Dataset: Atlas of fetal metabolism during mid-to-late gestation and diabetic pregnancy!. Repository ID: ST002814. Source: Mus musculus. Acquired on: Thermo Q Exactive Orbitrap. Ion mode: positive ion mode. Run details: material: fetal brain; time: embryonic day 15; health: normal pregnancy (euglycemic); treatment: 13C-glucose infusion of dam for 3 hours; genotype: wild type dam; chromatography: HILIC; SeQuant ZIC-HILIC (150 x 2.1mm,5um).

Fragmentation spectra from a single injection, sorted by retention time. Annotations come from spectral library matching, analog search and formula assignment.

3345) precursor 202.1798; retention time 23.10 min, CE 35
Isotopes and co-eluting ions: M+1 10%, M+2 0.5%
'62.061','0.09' <C2H8NO+>;'85.065','0.02' <C5H9O+>;'102.092','0.34' <C5H12NO+>;'123.117','0.02' <C9H15+ (loss of C2H9NO2)>;'146.118','0.02' <C7H16NO2+ (loss of C4H8)>;'202.180','1.00' <C11H24NO2+ (precursor)>
ID: C11H23NO2, seen as [M+H]+. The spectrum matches 4-Hydroxy-1-(2-hydroxyethyl)-2,2,6,6-tetramethylpiperidine, CC1(C)CC(O)CC(C)(C)N1CCO (MSI level 2).

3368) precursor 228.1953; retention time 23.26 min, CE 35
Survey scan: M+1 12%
'67.055','0.21' <C5H7+>;'69.071','0.06' <C5H9+>;'81.070','0.44' <C6H9+>;'83.086','0.40' <C6H11+>;'93.071','0.10' <C7H9+>;'95.086','1.00' <C7H11+>;'97.102','0.22' <C7H13+>;'104.094','0.06';'109.101','0.66' <C8H13+>;'111.081','0.07' <C7H11O+>;'119.086','0.13' <C9H11+>;'121.102','0.12' <C9H13+>;'123.117','0.09' <C9H15+>;'133.101','0.13' <C10H13+ (loss of C3H13NO2)>;'147.117','0.18' <C11H15+ (loss of C2H11NO2)>;'149.133','0.07' <C11H17+ (loss of C2H9NO2)>;'151.148','0.08' <C11H19+ (loss of C2H7NO2)>;'175.148','0.43' <C13H19+ (loss of 2 H2O + NH3)>;'193.159','0.12' <C13H21O+ (loss of H2O + NH3)>;'210.114','0.20'
ID: The ion is C13H26NO2+. Confidence 1.00.

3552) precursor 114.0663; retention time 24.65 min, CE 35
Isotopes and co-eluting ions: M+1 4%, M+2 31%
'70.069','0.05';'86.072','0.10' <C3H8N3+ (loss of CO)>;'114.066','1.00' <C4H8N3O+ (precursor)>
ID: The ion is C4H8N3O+. Confidence 1.00.

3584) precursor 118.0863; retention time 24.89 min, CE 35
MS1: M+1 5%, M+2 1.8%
'74.061','1.00' <C3H8NO+ (loss of C2H4O)>;'89.952','0.17';'97.982','0.19';'102.055','0.28' <C4H8NO2+ (loss of CH4)>;'116.021','0.18'
ID: The ion is C5H12NO2+. Confidence 1.00.

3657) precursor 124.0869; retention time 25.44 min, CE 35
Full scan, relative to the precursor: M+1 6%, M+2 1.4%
'83.061','0.05' <C4H7N2+ (loss of C2H3N)>;'92.060','0.02';'107.061','0.02' <C6H7N2+ (loss of NH3)>;'124.087','1.00' <C6H10N3+ (precursor)>
ID: The ion is C6H10N3+. Confidence 1.00.

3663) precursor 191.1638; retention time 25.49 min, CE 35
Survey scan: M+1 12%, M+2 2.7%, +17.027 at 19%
'57.071','0.18' <C4H9+>;'59.050','1.00' <C3H7O+>;'108.905','0.29';'117.074','0.20';'149.931','0.11'
ID: C10H23O3+; most likely C10H22O3 as [M+H]+. No structure assigned. Confidence 0.99.
Chance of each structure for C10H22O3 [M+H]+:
0.19 1-(1-butoxypropan-2-yloxy)propan-2-ol, CCCCOCC(C)OCC(C)O
0.03 2-(2-butoxypropoxy)propan-1-ol, CCCCOC(C)COC(C)CO
0.78 something else

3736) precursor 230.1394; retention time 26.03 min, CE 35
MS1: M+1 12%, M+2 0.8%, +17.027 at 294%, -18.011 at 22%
'82.065','0.01' <C5H8N+>;'124.087','0.06' <C6H10N3+>;'135.116','0.02';'148.087','0.05' <C8H10N3+ (loss of C4H6N2)>;'172.075','0.02' <C9H8N4+•>;'189.113','0.03' <C10H13N4+ (loss of C2H3N)>;'230.140','1.00' <C12H16N5+ (precursor)>
ID: The ion is C12H16N5+. Class: Diazines. Confidence 0.99.

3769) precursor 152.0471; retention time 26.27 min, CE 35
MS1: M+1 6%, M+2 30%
'58.066','0.06' <C3H8N+ (loss of C3H3KO)>;'59.050','0.08' <C3H7O+ (loss of C3H4KN)>;'59.074','0.11';'92.982','0.04';'152.047','1.00' <C6H11KNO+ (precursor)>
ID: The ion is C6H11KNO+. Another ion of the same compound would help confirm this. Confidence 0.90.
